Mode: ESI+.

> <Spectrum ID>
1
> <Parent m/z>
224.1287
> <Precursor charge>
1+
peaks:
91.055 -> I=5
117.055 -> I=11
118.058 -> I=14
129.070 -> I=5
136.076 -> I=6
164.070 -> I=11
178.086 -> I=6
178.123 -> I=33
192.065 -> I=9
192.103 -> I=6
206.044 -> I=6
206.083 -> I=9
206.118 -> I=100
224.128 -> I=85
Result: The ion is C12H18NO3+. (p = 1.00). Eluted at 156 s.
Peak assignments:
- 91.055 = C7H7+
- 117.055 = C5H9O3+
- 129.070 = C10H9+ (loss of C2H9NO3)
- 136.076 = C8H10NO+ (loss of C4H8O2)
- 164.070 = C9H10NO2+ (loss of C3H8O)
- 178.123 = C11H16NO+ (loss of CH2O2)
- 192.103 = C11H14NO2+ (loss of CH4O)
- 206.118 = C12H16NO2+ (loss of H2O)
- 224.128 = C12H18NO3+ precursor

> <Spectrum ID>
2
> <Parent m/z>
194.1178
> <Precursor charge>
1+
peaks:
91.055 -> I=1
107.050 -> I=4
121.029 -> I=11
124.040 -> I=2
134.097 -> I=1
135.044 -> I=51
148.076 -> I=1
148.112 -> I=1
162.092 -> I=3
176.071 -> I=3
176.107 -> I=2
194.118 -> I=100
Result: The ion is C11H16NO2+. (p = 1.00). Eluted at 114 s.
Peak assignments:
- 107.050 = C7H7O+ (loss of C4H9NO)
- 121.029 = C7H5O2+ (loss of C4H11N)
- 124.040 = C6H6NO2+ (loss of C5H10)
- 135.044 = C8H7O2+ (loss of C3H9N)
- 162.092 = C10H12NO+ (loss of CH4O)
- 194.118 = C11H16NO2+ precursor

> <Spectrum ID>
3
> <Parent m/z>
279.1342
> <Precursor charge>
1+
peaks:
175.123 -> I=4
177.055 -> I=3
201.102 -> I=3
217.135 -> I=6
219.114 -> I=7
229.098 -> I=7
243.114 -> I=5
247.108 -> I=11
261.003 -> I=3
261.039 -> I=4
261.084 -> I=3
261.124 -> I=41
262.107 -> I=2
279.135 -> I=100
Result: C14H19N2O4+; most likely C14H18N2O4 as [M+H]+. No structure assigned. (p = 0.85). Eluted at 147 s.
Peak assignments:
- 175.123 = C11H15N2+
- 177.055 = C10H9O3+
- 201.102 = C12H13N2O+ (loss of C2H6O3)
- 217.135 = C13H17N2O+ (loss of CH2O3)
- 219.114 = C12H15N2O2+ (loss of C2H4O2)
- 229.098 = C13H13N2O2+ (loss of CH6O2)
- 243.114 = C14H15N2O2+ (loss of 2 H2O)
- 247.108 = C13H15N2O3+ (loss of CH4O)
- 261.124 = C14H17N2O3+ (loss of H2O)
- 279.135 = C14H19N2O4+ precursor

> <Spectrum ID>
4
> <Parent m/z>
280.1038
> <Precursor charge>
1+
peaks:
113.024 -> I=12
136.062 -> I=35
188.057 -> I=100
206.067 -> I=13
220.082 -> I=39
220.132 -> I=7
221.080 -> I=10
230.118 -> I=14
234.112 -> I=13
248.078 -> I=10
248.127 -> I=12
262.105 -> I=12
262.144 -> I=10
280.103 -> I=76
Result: Not annotated. Eluted at 168 s.

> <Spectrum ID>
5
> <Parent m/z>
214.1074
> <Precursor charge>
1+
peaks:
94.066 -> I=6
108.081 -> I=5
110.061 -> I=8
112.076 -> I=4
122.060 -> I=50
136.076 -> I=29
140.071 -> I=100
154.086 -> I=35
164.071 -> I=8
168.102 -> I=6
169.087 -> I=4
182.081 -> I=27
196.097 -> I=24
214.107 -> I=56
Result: C10H16NO4+; most likely C10H15NO4 as [M+H]+. No structure assigned. (p = 0.89). Eluted at 153 s.
Peak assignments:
- 94.066 = C6H8N+
- 108.081 = C7H10N+
- 110.061 = C6H8NO+
- 122.060 = C7H8NO+ (loss of C3H8O3)
- 136.076 = C8H10NO+ (loss of C2H6O3)
- 140.071 = C7H10NO2+ (loss of C3H6O2)
- 154.086 = C8H12NO2+ (loss of C2H4O2)
- 164.071 = C9H10NO2+ (loss of CH6O2)
- 168.102 = C9H14NO2+ (loss of CH2O2)
- 169.087 = C9H13O3+ (loss of CH3NO)
- 182.081 = C9H12NO3+ (loss of CH4O)
- 196.097 = C10H14NO3+ (loss of H2O)
- 214.107 = C10H16NO4+ precursor

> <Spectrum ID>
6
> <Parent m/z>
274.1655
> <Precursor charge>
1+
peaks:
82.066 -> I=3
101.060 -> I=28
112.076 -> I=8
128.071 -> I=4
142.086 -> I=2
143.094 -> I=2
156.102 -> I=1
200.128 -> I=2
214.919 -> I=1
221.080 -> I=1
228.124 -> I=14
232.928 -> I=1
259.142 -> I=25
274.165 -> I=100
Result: Best formula C13H23NO5 as [M+H]+; not identified further. Eluted at 83 s.
Peak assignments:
- 82.066 = C5H8N+
- 101.060 = C5H9O2+
- 112.076 = C6H10NO+
- 128.071 = C6H10NO2+
- 142.086 = C7H12NO2+
- 200.128 = C10H18NO3+ (loss of C3H6O2)
- 228.124 = C11H18NO4+ (loss of C2H6O)
- 274.165 = C13H24NO5+ precursor

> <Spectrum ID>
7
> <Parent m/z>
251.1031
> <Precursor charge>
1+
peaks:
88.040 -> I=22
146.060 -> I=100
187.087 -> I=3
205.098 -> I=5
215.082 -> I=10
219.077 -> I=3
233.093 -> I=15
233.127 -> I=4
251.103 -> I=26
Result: C12H15N2O4+; most likely C12H14N2O4 as [M+H]+. No structure assigned. (p = 0.79). Eluted at 86 s.
Possible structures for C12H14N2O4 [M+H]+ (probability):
- COC(=O)C(N)CC1(O)C(=O)Nc2ccccc21 (in silico) 10%
- none of these 90%
Peak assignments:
- 88.040 = C3H6NO2+
- 146.060 = C9H8NO+
- 205.098 = C11H13N2O2+ (loss of CH2O2)
- 215.082 = C12H11N2O2+ (loss of 2 H2O)
- 233.093 = C12H13N2O3+ (loss of H2O)
- 251.103 = C12H15N2O4+ precursor

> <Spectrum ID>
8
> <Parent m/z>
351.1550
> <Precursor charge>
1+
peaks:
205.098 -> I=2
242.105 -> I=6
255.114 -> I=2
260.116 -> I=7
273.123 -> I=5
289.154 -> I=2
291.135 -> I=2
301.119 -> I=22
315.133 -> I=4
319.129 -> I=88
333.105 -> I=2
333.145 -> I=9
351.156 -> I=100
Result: C17H23N2O6+; most likely C17H22N2O6 as [M+H]+. No structure assigned. (p = 0.87). Eluted at 146 s.
Peak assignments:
- 273.123 = C15H17N2O3+ (loss of C2H6O3)
- 301.119 = C16H17N2O4+ (loss of CH6O2)
- 319.129 = C16H19N2O5+ (loss of CH4O)
- 333.145 = C17H21N2O5+ (loss of H2O)
- 351.156 = C17H23N2O6+ precursor

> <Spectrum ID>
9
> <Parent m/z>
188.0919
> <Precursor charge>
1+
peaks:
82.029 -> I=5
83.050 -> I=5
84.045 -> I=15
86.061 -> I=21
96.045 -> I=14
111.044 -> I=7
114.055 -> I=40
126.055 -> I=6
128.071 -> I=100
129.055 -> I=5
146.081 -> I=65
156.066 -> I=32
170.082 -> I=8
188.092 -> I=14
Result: The ion is C8H14NO4+. Class: Organooxygen compounds. May be an in-source fragment. (p = 1.00). Eluted at 74 s.
Peak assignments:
- 82.029 = C4H4NO+
- 83.050 = C5H7O+
- 84.045 = C4H6NO+
- 86.061 = C4H8NO+
- 96.045 = C5H6NO+ (loss of C3H8O3)
- 111.044 = C6H7O2+ (loss of C2H7NO2)
- 114.055 = C5H8NO2+ (loss of C3H6O2)
- 126.055 = C6H8NO2+ (loss of C2H6O2)
- 128.071 = C6H10NO2+ (loss of C2H4O2)
- 129.055 = C6H9O3+ (loss of C2H5NO)
- 146.081 = C6H12NO3+ (loss of C2H2O)
- 156.066 = C7H10NO3+ (loss of CH4O)
- 170.082 = C8H12NO3+ (loss of H2O)
- 188.092 = C8H14NO4+ precursor

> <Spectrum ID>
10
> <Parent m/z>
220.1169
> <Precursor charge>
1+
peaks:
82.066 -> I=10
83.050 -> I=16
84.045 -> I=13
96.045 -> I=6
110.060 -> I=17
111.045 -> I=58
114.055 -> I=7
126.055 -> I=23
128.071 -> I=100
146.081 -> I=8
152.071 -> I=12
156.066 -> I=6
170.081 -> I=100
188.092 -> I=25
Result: C9H18NO5+; most likely C9H17NO5 as [M+H]+. No structure assigned. (p = 0.99). Eluted at 70 s.
Peak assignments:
- 82.066 = C5H8N+
- 83.050 = C5H7O+
- 84.045 = C4H6NO+
- 96.045 = C5H6NO+
- 110.060 = C6H8NO+
- 111.045 = C6H7O2+
- 114.055 = C5H8NO2+
- 126.055 = C6H8NO2+ (loss of C3H10O3)
- 128.071 = C6H10NO2+ (loss of C3H8O3)
- 146.081 = C6H12NO3+ (loss of C3H6O2)
- 152.071 = C8H10NO2+ (loss of CH8O3)
- 156.066 = C7H10NO3+ (loss of C2H8O2)
- 170.081 = C8H12NO3+ (loss of CH6O2)
- 188.092 = C8H14NO4+ (loss of CH4O)

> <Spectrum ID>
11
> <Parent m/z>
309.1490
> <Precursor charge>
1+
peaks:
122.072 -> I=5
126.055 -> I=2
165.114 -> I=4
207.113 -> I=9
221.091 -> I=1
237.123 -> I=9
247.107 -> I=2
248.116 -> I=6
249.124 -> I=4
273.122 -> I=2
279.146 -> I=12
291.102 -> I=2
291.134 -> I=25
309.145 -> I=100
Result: Not annotated. Eluted at 73 s.

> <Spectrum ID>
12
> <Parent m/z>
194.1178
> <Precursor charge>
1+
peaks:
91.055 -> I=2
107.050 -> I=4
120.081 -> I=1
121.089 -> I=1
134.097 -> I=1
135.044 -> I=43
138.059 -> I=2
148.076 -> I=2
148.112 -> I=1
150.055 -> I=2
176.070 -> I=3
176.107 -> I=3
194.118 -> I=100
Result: The ion is C11H16NO2+. (p = 1.00). Eluted at 75 s.
Peak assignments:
- 91.055 = C7H7+
- 107.050 = C7H7O+ (loss of C4H9NO)
- 135.044 = C8H7O2+ (loss of C3H9N)
- 148.076 = C9H10NO+ (loss of C2H6O)
- 150.055 = C8H8NO2+ (loss of C3H8)
- 176.107 = C11H14NO+ (loss of H2O)
- 194.118 = C11H16NO2+ precursor

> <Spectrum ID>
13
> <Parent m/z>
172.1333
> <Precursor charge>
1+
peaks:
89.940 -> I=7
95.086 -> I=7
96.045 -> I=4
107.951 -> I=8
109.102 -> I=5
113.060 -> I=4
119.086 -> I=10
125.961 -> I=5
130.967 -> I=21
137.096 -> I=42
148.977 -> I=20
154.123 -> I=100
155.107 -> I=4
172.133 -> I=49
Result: Tentative: gabapentin (C9H17NO2, [M+H]+), NCC1(CC(=O)O)CCCCC1, or a close isomer. Eluted at 111 s.
Peak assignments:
- 95.086 = C7H11+ (loss of C2H7NO2)
- 109.102 = C8H13+ (loss of CH5NO2)
- 119.086 = C9H11+ (loss of 2 H2O + NH3)
- 137.096 = C9H13O+ (loss of H2O + NH3)
- 154.123 = C9H16NO+ (loss of H2O)
- 155.107 = C9H15O2+ (loss of NH3)
- 172.133 = C9H18NO2+ precursor

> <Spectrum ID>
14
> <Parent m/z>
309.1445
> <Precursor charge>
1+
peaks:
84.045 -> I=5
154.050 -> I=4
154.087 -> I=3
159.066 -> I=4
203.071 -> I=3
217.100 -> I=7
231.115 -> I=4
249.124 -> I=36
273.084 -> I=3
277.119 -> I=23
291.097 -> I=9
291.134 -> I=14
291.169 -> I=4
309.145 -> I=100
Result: Best ion formula, uncertain: C15H21N2O5+. (p = 0.58). Eluted at 166 s.
Peak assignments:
- 84.045 = C4H6NO+
- 154.050 = C7H8NO3+
- 154.087 = C8H12NO2+
- 159.066 = C7H11O4+
- 203.071 = C12H11O3+
- 249.124 = C13H17N2O3+ (loss of C2H4O2)
- 277.119 = C14H17N2O4+ (loss of CH4O)
- 291.134 = C15H19N2O4+ (loss of H2O)
- 309.145 = C15H21N2O5+ precursor

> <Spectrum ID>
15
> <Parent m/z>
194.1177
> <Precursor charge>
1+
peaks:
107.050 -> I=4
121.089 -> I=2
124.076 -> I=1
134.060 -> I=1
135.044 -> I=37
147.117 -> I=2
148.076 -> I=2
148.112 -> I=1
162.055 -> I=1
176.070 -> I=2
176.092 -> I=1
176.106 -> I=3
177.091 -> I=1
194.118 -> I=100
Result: The ion is C11H16NO2+. (p = 1.00). Eluted at 70 s.
Peak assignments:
- 107.050 = C7H7O+ (loss of C4H9NO)
- 135.044 = C8H7O2+ (loss of C3H9N)
- 148.076 = C9H10NO+ (loss of C2H6O)
- 194.118 = C11H16NO2+ precursor

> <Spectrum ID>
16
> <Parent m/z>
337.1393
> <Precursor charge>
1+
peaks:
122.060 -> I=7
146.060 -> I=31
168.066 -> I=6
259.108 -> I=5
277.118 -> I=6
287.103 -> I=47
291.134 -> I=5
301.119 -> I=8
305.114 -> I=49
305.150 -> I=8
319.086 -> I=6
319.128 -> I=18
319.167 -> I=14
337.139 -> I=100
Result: The ion is C16H21N2O6+. (p = 0.92). Eluted at 166 s.
Peak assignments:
- 122.060 = C7H8NO+
- 146.060 = C9H8NO+
- 168.066 = C8H10NO3+
- 259.108 = C14H15N2O3+ (loss of C2H6O3)
- 277.118 = C14H17N2O4+ (loss of C2H4O2)
- 287.103 = C15H15N2O4+ (loss of CH6O2)
- 291.134 = C15H19N2O4+ (loss of CH2O2)
- 301.119 = C16H17N2O4+ (loss of 2 H2O)
- 305.114 = C15H17N2O5+ (loss of CH4O)
- 337.139 = C16H21N2O6+ precursor

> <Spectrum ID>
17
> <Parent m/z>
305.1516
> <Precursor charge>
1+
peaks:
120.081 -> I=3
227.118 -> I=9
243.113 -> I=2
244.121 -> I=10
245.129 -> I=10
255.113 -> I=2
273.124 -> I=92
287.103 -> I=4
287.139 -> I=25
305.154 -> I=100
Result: Not annotated. Eluted at 160 s.

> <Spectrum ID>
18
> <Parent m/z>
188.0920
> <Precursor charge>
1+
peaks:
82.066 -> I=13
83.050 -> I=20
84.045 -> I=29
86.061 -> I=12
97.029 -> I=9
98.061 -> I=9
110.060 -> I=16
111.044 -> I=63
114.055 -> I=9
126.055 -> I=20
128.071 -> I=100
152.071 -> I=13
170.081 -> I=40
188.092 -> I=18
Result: The ion is C8H14NO4+. May be an in-source fragment. (p = 1.00). Eluted at 69 s.
Peak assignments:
- 82.066 = C5H8N+
- 83.050 = C5H7O+
- 84.045 = C4H6NO+
- 86.061 = C4H8NO+
- 97.029 = C5H5O2+ (loss of C3H9NO2)
- 98.061 = C5H8NO+ (loss of C3H6O3)
- 110.060 = C6H8NO+ (loss of C2H6O3)
- 111.044 = C6H7O2+ (loss of C2H7NO2)
- 114.055 = C5H8NO2+ (loss of C3H6O2)
- 126.055 = C6H8NO2+ (loss of C2H6O2)
- 128.071 = C6H10NO2+ (loss of C2H4O2)
- 152.071 = C8H10NO2+ (loss of 2 H2O)
- 170.081 = C8H12NO3+ (loss of H2O)
- 188.092 = C8H14NO4+ precursor

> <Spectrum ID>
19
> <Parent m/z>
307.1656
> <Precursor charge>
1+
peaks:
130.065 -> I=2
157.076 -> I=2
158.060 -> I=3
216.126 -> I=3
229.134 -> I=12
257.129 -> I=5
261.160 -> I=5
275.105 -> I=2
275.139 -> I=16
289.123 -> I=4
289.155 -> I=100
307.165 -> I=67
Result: C16H23N2O4+; most likely C16H22N2O4 as [M+H]+. No structure assigned. (p = 0.85). Eluted at 178 s.
Peak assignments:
- 229.134 = C14H17N2O+ (loss of C2H6O3)
- 257.129 = C15H17N2O2+ (loss of CH6O2)
- 261.160 = C15H21N2O2+ (loss of CH2O2)
- 275.139 = C15H19N2O3+ (loss of CH4O)
- 289.155 = C16H21N2O3+ (loss of H2O)
- 307.165 = C16H23N2O4+ precursor

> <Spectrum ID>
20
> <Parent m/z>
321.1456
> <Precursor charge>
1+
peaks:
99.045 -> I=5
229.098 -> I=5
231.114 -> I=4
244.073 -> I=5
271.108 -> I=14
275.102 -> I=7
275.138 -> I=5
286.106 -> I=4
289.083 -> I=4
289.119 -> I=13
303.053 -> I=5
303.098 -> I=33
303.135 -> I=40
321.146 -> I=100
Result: The ion is C16H21N2O5+. (p = 0.99). Eluted at 154 s.
Peak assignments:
- 99.045 = C5H7O2+
- 229.098 = C13H13N2O2+ (loss of C3H8O3)
- 231.114 = C13H15N2O2+ (loss of C3H6O3)
- 244.073 = C14H12O4+•
- 271.108 = C15H15N2O3+ (loss of CH6O2)
- 289.119 = C15H17N2O4+ (loss of CH4O)
- 303.135 = C16H19N2O4+ (loss of H2O)
- 321.146 = C16H21N2O5+ precursor

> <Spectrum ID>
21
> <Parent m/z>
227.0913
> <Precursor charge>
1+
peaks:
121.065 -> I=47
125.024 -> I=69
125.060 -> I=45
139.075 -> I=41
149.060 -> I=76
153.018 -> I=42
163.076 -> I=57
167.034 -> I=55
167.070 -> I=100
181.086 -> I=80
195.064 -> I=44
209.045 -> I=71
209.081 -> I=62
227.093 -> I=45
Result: C11H15O5+; most likely C11H14O5 as [M+H]+. No structure assigned. (p = 0.88). Eluted at 175 s.
Peak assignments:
- 121.065 = C8H9O+
- 125.024 = C6H5O3+
- 125.060 = C7H9O2+
- 139.075 = C8H11O2+ (loss of C3H4O3)
- 149.060 = C9H9O2+ (loss of C2H6O3)
- 153.018 = C7H5O4+ (loss of C4H10O)
- 163.076 = C10H11O2+ (loss of CH2O2 + H2O)
- 167.034 = C8H7O4+ (loss of C3H8O)
- 167.070 = C9H11O3+ (loss of C2H4O2)
- 181.086 = C10H13O3+ (loss of CH2O2)
- 209.081 = C11H13O4+ (loss of H2O)
- 227.093 = C11H15O5+ precursor

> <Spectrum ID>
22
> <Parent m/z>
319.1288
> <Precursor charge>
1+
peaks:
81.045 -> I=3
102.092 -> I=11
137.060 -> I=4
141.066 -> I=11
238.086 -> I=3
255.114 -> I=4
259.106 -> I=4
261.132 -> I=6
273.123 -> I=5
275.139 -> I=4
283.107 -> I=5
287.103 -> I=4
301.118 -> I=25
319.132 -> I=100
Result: No confident match or formula. Eluted at 162 s.

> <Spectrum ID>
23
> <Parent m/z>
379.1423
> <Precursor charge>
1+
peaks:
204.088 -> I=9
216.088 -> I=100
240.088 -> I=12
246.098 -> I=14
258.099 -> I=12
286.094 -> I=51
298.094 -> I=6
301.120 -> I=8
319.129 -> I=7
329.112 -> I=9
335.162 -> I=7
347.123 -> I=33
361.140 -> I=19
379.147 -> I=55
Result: No confident match or formula. Eluted at 160 s.

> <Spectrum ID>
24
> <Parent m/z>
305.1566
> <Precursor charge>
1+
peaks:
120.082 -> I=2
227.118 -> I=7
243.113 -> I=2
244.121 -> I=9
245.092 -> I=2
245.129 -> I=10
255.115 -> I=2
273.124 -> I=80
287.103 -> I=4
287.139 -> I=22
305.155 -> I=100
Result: No confident match or formula. Eluted at 160 s.

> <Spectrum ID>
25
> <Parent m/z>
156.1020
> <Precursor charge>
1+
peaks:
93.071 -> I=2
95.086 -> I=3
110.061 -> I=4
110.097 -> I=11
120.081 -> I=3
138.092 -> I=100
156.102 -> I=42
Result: C8H14NO2+; most likely C8H13NO2 as [M+H]+. No structure assigned. (p = 0.82). Eluted at 146 s.
Peak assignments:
- 110.097 = C7H12N+ (loss of CH2O2)
- 138.092 = C8H12NO+ (loss of H2O)
- 156.102 = C8H14NO2+ precursor

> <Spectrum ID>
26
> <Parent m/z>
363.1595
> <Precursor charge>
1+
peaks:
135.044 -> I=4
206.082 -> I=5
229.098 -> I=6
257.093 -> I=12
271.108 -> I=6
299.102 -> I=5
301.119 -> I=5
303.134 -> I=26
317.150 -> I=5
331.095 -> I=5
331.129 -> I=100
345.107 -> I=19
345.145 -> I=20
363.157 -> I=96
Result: No confident match or formula. Eluted at 163 s.

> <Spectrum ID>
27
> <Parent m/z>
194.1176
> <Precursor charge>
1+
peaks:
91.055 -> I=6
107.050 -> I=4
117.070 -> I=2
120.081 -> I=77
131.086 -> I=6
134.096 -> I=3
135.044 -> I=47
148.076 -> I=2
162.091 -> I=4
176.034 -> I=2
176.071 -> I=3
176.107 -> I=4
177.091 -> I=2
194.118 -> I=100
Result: The ion is C11H16NO2+. (p = 1.00). Eluted at 147 s.
Peak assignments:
- 91.055 = C7H7+
- 107.050 = C7H7O+ (loss of C4H9NO)
- 120.081 = C8H10N+ (loss of C3H6O2)
- 131.086 = C10H11+ (loss of CH5NO2)
- 135.044 = C8H7O2+ (loss of C3H9N)
- 162.091 = C10H12NO+ (loss of CH4O)
- 176.107 = C11H14NO+ (loss of H2O)
- 194.118 = C11H16NO2+ precursor

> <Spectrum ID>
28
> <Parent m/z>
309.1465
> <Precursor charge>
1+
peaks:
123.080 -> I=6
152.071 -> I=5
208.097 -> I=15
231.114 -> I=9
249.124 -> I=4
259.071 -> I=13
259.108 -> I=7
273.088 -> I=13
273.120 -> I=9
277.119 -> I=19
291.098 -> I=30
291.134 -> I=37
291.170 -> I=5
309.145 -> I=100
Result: The ion is C15H21N2O5+. (p = 1.00). Eluted at 157 s.
Peak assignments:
- 152.071 = C8H10NO2+
- 208.097 = C11H14NO3+
- 231.114 = C13H15N2O2+ (loss of C2H6O3)
- 249.124 = C13H17N2O3+ (loss of C2H4O2)
- 259.108 = C14H15N2O3+ (loss of CH6O2)
- 277.119 = C14H17N2O4+ (loss of CH4O)
- 291.134 = C15H19N2O4+ (loss of H2O)
- 309.145 = C15H21N2O5+ precursor

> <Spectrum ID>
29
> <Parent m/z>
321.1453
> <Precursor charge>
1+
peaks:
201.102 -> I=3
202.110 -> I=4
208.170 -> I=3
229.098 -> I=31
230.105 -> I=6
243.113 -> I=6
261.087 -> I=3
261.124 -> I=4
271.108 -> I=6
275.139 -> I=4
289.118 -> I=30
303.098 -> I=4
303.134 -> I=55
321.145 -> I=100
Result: The ion is C16H21N2O5+. (p = 1.00). Eluted at 147 s.
Peak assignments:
- 229.098 = C13H13N2O2+ (loss of C3H8O3)
- 230.105 = C13H14N2O2+•
- 243.113 = C14H15N2O2+ (loss of C2H6O3)
- 261.087 = C13H13N2O4+ (loss of C3H8O)
- 261.124 = C14H17N2O3+ (loss of C2H4O2)
- 271.108 = C15H15N2O3+ (loss of CH6O2)
- 275.139 = C15H19N2O3+ (loss of CH2O2)
- 289.118 = C15H17N2O4+ (loss of CH4O)
- 303.134 = C16H19N2O4+ (loss of H2O)
- 321.145 = C16H21N2O5+ precursor

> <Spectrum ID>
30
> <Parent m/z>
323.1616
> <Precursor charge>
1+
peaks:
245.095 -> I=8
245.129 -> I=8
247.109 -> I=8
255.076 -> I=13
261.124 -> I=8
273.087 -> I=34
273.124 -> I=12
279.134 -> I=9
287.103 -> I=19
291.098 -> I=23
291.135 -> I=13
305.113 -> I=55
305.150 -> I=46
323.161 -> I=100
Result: Not annotated. Eluted at 160 s.

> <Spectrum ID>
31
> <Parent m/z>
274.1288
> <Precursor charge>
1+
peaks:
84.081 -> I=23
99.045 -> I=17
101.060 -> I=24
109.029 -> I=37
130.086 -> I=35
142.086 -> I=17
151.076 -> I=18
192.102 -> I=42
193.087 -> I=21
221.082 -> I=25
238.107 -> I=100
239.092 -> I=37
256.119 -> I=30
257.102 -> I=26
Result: The ion is C12H20NO6+. (p = 0.99). Eluted at 171 s.
Peak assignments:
- 84.081 = C5H10N+
- 99.045 = C5H7O2+
- 101.060 = C5H9O2+
- 109.029 = C6H5O2+
- 130.086 = C6H12NO2+
- 142.086 = C7H12NO2+
- 151.076 = C9H11O2+
- 192.102 = C11H14NO2+ (loss of CH6O4)
- 193.087 = C11H13O3+ (loss of CH7NO3)
- 221.082 = C12H13O4+ (loss of 2 H2O + NH3)
- 238.107 = C12H16NO4+ (loss of 2 H2O)
- 239.092 = C12H15O5+ (loss of H2O + NH3)
- 256.119 = C12H18NO5+ (loss of H2O)
- 257.102 = C12H17O6+ (loss of NH3)

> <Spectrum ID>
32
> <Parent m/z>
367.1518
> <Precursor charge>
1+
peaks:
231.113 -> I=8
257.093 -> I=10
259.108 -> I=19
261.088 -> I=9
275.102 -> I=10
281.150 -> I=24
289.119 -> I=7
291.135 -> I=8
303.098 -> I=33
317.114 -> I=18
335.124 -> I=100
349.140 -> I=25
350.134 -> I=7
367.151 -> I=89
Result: C17H23N2O7+; most likely C17H22N2O7 as [M+H]+. No structure assigned. (p = 0.95). Eluted at 158 s.
Peak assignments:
- 231.113 = C13H15N2O2+
- 257.093 = C14H13N2O3+
- 259.108 = C14H15N2O3+
- 261.088 = C13H13N2O4+
- 281.150 = C14H21N2O4+ (loss of C3H2O3)
- 289.119 = C15H17N2O4+ (loss of C2H6O3)
- 291.135 = C15H19N2O4+ (loss of C2H4O3)
- 303.098 = C15H15N2O5+ (loss of C2H8O2)
- 317.114 = C16H17N2O5+ (loss of CH6O2)
- 335.124 = C16H19N2O6+ (loss of CH4O)
- 349.140 = C17H21N2O6+ (loss of H2O)
- 367.151 = C17H23N2O7+ precursor

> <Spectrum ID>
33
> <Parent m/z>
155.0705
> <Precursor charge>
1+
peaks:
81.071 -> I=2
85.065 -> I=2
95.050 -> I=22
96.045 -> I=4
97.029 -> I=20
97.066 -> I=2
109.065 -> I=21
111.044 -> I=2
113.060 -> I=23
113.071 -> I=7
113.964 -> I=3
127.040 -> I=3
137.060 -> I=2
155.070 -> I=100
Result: The ion is C8H11O3+. (p = 1.00). Eluted at 142 s.
Peak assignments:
- 81.071 = C6H9+ (loss of C2H2O3)
- 85.065 = C5H9O+ (loss of C3H2O2)
- 95.050 = C6H7O+ (loss of C2H4O2)
- 97.029 = C5H5O2+ (loss of C3H6O)
- 97.066 = C6H9O+ (loss of C2H2O2)
- 109.065 = C7H9O+ (loss of CH2O2)
- 111.044 = C6H7O2+ (loss of C2H4O)
- 113.060 = C6H9O2+ (loss of C2H2O)
- 127.040 = C6H7O3+ (loss of C2H4)
- 137.060 = C8H9O2+ (loss of H2O)
- 155.070 = C8H11O3+ precursor

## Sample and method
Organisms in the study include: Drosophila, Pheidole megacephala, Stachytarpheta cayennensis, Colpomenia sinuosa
MS platform: Q Exactive
Run details: extract: methanol (100%); material: seawater dissolved organic matter; method: C18 reverse phase, positive mode, Q Exactive; latitude and longitude as deposited: 21.64 N, 158.06 W
Project: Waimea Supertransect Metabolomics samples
